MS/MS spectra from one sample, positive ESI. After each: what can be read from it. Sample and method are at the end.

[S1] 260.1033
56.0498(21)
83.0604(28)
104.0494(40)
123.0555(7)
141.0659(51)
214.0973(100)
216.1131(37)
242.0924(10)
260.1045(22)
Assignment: Ion formula C13H14N3O3+; adduct and structure open. Retention time: 310 s.
Peaks:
56.0498 = C3H6N+
83.0604 = C4H7N2+
104.0494 = C7H6N+
123.0555 = C6H7N2O+
141.0659 = C6H9N2O2+
214.0973 = C12H12N3O+
216.1131 = C12H14N3O+
242.0924 = C13H12N3O2+
260.1045 = C13H14N3O3+ (precursor)

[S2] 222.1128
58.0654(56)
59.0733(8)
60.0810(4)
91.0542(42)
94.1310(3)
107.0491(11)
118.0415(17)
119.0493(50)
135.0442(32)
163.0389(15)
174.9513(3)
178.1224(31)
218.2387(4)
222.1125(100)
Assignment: Ion formula C12H16NO3+; adduct and structure open. Retention time: 311 s.
Peaks:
58.0654 = C3H8N+
60.0810 = C3H10N+
91.0542 = C7H7+
107.0491 = C7H7O+
118.0415 = C8H6O+•
119.0493 = C8H7O+
135.0442 = C8H7O2+
163.0389 = C9H7O3+
178.1224 = C11H16NO+
222.1125 = C12H16NO3+ (precursor)

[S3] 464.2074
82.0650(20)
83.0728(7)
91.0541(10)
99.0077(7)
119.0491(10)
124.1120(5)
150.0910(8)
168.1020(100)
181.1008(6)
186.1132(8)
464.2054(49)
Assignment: Ion C27H30NO6+; neutral C27H29NO6, RDBE 14; structure open. Retention time: 311 s.
Peaks:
82.0650 = C5H8N+
91.0541 = C7H7+
99.0077 = C4H3O3+
119.0491 = C8H7O+
124.1120 = C8H14N+
150.0910 = C9H12NO+
168.1020 = C9H14NO2+
181.1008 = C14H13+
186.1132 = C9H16NO3+
464.2054 = C27H30NO6+ (precursor)

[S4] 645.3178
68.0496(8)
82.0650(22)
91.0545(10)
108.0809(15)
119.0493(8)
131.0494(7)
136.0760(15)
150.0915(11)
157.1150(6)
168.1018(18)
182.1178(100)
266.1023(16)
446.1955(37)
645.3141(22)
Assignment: C37H45N2O8+; most likely C37H44N2O8 as [M+H]+. No structure assigned. Retention time: 312 s.
Candidates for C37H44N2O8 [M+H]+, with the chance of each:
COC(=O)C1C(OC(=O)C2C(c3ccccc3)C(C(=O)OC3CC4CCC(C3C(=O)O)N4C)C2c2ccccc2)CC2CCC1N2C (in silico) 0.08
COC(=O)C1C2CCC(CC1OC(=O)C1C(c3ccccc3)C(C(=O)OC3CC4CCC(C3C(=O)OC)N4C)C1c1ccccc1)N2 (in silico) 0.04
none of these 0.88
Peaks:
68.0496 = C4H6N+
82.0650 = C5H8N+
91.0545 = C7H7+
108.0809 = C7H10N+
119.0493 = C8H7O+
131.0494 = C9H7O+
136.0760 = C8H10NO+
150.0915 = C9H12NO+
168.1018 = C9H14NO2+
182.1178 = C10H16NO2+
266.1023 = C13H16NO5+
446.1955 = C27H28NO5+
645.3141 = C37H45N2O8+ (precursor)

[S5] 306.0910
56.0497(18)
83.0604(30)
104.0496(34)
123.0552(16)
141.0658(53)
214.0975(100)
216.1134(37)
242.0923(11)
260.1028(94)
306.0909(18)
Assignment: Precursor ion composition C14H16N3O3S+; no structure assigned. Retention time: 312 s.
Peaks:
56.0497 = C3H6N+
83.0604 = C4H7N2+
104.0496 = C7H6N+
123.0552 = C6H7N2O+
141.0658 = C6H9N2O2+
214.0975 = C12H12N3O+
216.1134 = C12H14N3O+
242.0923 = C13H12N3O2+
260.1028 = C13H14N3O3+
306.0909 = C14H16N3O3S+ (precursor)

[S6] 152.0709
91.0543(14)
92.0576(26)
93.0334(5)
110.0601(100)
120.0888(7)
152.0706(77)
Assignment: Ion formula C8H10NO2+; adduct and structure open. Retention time: 312 s.
Peaks:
91.0543 = C7H7+
93.0334 = C6H5O+
110.0601 = C6H8NO+
152.0706 = C8H10NO2+ (precursor)

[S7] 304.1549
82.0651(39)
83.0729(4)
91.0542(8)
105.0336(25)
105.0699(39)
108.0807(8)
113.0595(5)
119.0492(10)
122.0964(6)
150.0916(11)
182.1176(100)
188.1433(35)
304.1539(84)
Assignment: Level 3: C17H21NO4 | [M+H]+ | Cocaine or isomer | COC(=O)C1C(OC(=O)c2ccccc2)CC2CCC1N2C. Retention time: 313 s.
Peaks:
82.0651 = C5H8N+
91.0542 = C7H7+
105.0336 = C7H5O+
108.0807 = C7H10N+
119.0492 = C8H7O+
122.0964 = C8H12N+
150.0916 = C9H12NO+
182.1176 = C10H16NO2+
304.1539 = C17H22NO4+ (precursor)

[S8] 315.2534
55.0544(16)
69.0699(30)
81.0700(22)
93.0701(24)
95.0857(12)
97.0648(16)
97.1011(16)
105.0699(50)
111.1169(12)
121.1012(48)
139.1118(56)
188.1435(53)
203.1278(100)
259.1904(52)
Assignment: [M+H]+, C18H34O4, C(CCC)OC(=O)CCCCCCCCC(=O)OCCCC, Dibutyl sebacate [level 2]. Retention time: 313 s.
Peaks:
55.0544 = C4H7+
69.0699 = C5H9+
81.0700 = C6H9+
93.0701 = C7H9+
95.0857 = C7H11+
97.0648 = C6H9O+
97.1011 = C7H13+
105.0699 = C8H9+
111.1169 = C8H15+
121.1012 = C9H13+
139.1118 = C9H15O+
203.1278 = C10H19O4+
259.1904 = C14H27O4+

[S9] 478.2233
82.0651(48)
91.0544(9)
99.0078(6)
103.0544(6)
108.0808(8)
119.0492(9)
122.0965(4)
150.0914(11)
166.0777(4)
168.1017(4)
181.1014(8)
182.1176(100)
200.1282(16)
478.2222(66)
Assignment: Ion formula C28H32NO6+; adduct and structure open. Retention time: 314 s.
Peaks:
82.0651 = C5H8N+
91.0544 = C7H7+
99.0078 = C4H3O3+
103.0544 = C8H7+
108.0808 = C7H10N+
119.0492 = C8H7O+
122.0965 = C8H12N+
150.0914 = C9H12NO+
168.1017 = C9H14NO2+
181.1014 = C14H13+
182.1176 = C10H16NO2+
200.1282 = C10H18NO3+
478.2222 = C28H32NO6+ (precursor)

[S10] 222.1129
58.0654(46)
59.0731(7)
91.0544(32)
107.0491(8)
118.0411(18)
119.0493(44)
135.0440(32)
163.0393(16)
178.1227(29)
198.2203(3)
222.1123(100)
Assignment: Ion formula C12H16NO3+; adduct and structure open. Retention time: 315 s.
Peaks:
58.0654 = C3H8N+
91.0544 = C7H7+
107.0491 = C7H7O+
118.0411 = C8H6O+•
119.0493 = C8H7O+
135.0440 = C8H7O2+
163.0393 = C9H7O3+
178.1227 = C11H16NO+
222.1123 = C12H16NO3+ (precursor)

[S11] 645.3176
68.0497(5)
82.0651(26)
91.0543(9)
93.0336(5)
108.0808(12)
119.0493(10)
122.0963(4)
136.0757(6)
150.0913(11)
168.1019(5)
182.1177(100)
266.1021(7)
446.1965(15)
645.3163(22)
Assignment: C37H45N2O8+; most likely C37H44N2O8 as [M+H]+. No structure assigned. Retention time: 315 s.
Candidates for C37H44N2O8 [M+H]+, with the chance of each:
COC(=O)C1C(OC(=O)C2C(c3ccccc3)C(C(=O)OC3CC4CCC(C3C(=O)O)N4C)C2c2ccccc2)CC2CCC1N2C (in silico) 0.08
COC(=O)C1C2CCC(CC1OC(=O)C1C(c3ccccc3)C(C(=O)OC3CC4CCC(C3C(=O)OC)N4C)C1c1ccccc1)N2 (in silico) 0.04
none of these 0.88
Peaks:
68.0497 = C4H6N+
82.0651 = C5H8N+
91.0543 = C7H7+
93.0336 = C6H5O+
108.0808 = C7H10N+
119.0493 = C8H7O+
122.0963 = C8H12N+
136.0757 = C8H10NO+
150.0913 = C9H12NO+
168.1019 = C9H14NO2+
182.1177 = C10H16NO2+
266.1021 = C13H16NO5+
446.1965 = C27H28NO5+
645.3163 = C37H45N2O8+ (precursor)

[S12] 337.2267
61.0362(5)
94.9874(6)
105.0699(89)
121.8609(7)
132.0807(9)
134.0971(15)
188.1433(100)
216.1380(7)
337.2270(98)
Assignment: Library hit: CCC(=O)N(c1ccccc1)C1CCN(CCc2ccccc2)CC1; C22H28N2O; [M+H]+. Retention time: 316 s.
Peaks:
105.0699 = C8H9+
132.0807 = C9H10N+
134.0971 = C9H12N+
188.1433 = C13H18N+
216.1380 = C14H18NO+
337.2270 = C22H29N2O+ (precursor)

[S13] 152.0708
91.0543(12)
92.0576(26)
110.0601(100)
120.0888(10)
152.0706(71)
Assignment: C8H10NO2+; most likely C8H9NO2 as [M+H]+. No structure assigned. Retention time: 316 s.
Candidates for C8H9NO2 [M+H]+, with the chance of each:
Acetaminophen, CC(=O)Nc1ccc(O)cc1 0.48
3-Acetamidophenol, CC(=O)Nc1cccc(O)c1 0.06
none of these 0.46
Peaks:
91.0543 = C7H7+
110.0601 = C6H8NO+
152.0706 = C8H10NO2+ (precursor)

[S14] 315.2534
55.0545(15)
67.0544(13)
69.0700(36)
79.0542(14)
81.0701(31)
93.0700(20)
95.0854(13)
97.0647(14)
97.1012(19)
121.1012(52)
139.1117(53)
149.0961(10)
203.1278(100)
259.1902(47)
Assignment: Putatively Dibutyl sebacate (C18H34O4, [M+H]+): CCCCOC(=O)CCCCCCCCC(=O)OCCCC. Retention time: 317 s.
Peaks:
55.0545 = C4H7+
67.0544 = C5H7+
69.0700 = C5H9+
79.0542 = C6H7+
81.0701 = C6H9+
93.0700 = C7H9+
95.0854 = C7H11+
97.0647 = C6H9O+
97.1012 = C7H13+
121.1012 = C9H13+
139.1117 = C9H15O+
149.0961 = C10H13O+
203.1278 = C10H19O4+
259.1902 = C14H27O4+

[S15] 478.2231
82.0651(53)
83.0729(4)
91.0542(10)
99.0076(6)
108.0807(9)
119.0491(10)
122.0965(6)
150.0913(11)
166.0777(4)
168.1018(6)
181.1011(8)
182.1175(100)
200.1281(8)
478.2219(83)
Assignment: Ion formula C28H32NO6+; adduct and structure open. Retention time: 317 s.
Peaks:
82.0651 = C5H8N+
91.0542 = C7H7+
99.0076 = C4H3O3+
108.0807 = C7H10N+
119.0491 = C8H7O+
122.0965 = C8H12N+
150.0913 = C9H12NO+
168.1018 = C9H14NO2+
181.1011 = C14H13+
182.1175 = C10H16NO2+
200.1281 = C10H18NO3+
478.2219 = C28H32NO6+ (precursor)

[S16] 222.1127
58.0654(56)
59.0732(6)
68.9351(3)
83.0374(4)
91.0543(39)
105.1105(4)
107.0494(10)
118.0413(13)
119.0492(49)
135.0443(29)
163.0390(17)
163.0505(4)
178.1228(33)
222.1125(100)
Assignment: Ion formula C12H16NO3+; adduct and structure open. Retention time: 318 s.
Peaks:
58.0654 = C3H8N+
91.0543 = C7H7+
107.0494 = C7H7O+
118.0413 = C8H6O+•
119.0492 = C8H7O+
135.0443 = C8H7O2+
163.0390 = C9H7O3+
178.1228 = C11H16NO+
222.1125 = C12H16NO3+ (precursor)

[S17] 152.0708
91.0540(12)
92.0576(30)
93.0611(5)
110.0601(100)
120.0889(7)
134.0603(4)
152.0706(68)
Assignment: C8H10NO2+; most likely C8H9NO2 as [M+H]+. No structure assigned. Retention time: 320 s.
Candidates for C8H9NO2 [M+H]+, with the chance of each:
Acetaminophen, CC(=O)Nc1ccc(O)cc1 0.46
3-Acetamidophenol, CC(=O)Nc1cccc(O)c1 0.05
N-[(E)-2-(furan-3-yl)ethenyl]acetamide, CC(=O)NC=Cc1ccoc1 0.04
none of these 0.45
Peaks:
91.0540 = C7H7+
110.0601 = C6H8NO+
134.0603 = C8H8NO+
152.0706 = C8H10NO2+ (precursor)

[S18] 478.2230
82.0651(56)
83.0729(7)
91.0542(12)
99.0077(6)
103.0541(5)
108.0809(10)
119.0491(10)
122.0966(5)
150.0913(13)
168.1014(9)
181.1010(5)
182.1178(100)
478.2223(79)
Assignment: Ion formula C28H32NO6+; adduct and structure open. Likely class: Tropane alkaloids. Retention time: 321 s.
Peaks:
82.0651 = C5H8N+
91.0542 = C7H7+
99.0077 = C4H3O3+
103.0541 = C8H7+
108.0809 = C7H10N+
119.0491 = C8H7O+
122.0966 = C8H12N+
150.0913 = C9H12NO+
168.1014 = C9H14NO2+
181.1010 = C14H13+
182.1178 = C10H16NO2+
478.2223 = C28H32NO6+ (precursor)

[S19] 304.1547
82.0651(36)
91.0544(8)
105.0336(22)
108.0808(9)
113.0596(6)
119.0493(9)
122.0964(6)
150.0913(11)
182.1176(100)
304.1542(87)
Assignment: [M+H]+, C17H21NO4, COC(=O)C1C(OC(=O)c2ccccc2)CC2CCC1N2C, Cocaine [level 2]. Retention time: 321 s.
Peaks:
82.0651 = C5H8N+
91.0544 = C7H7+
105.0336 = C7H5O+ benzoyl
108.0808 = C7H10N+
119.0493 = C8H7O+
122.0964 = C8H12N+
150.0913 = C9H12NO+
182.1176 = C10H16NO2+
304.1542 = C17H22NO4+ (precursor)

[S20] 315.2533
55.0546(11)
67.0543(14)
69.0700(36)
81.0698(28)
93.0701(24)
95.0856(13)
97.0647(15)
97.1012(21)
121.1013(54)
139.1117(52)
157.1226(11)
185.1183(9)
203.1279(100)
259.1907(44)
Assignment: [M+H]+ of Dibutyl sebacate (C18H34O4); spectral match. CCCCOC(=O)CCCCCCCCC(=O)OCCCC. Retention time: 321 s.
Peaks:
55.0546 = C4H7+
67.0543 = C5H7+
69.0700 = C5H9+
81.0698 = C6H9+
93.0701 = C7H9+
95.0856 = C7H11+
97.0647 = C6H9O+
97.1012 = C7H13+
121.1013 = C9H13+
139.1117 = C9H15O+
157.1226 = C9H17O2+
203.1279 = C10H19O4+
259.1907 = C14H27O4+

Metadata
Source: Homo sapiens
Acquired on: Q Exactive
Clinical group: cystic fibrosis
Treatment: after Trikafta
Data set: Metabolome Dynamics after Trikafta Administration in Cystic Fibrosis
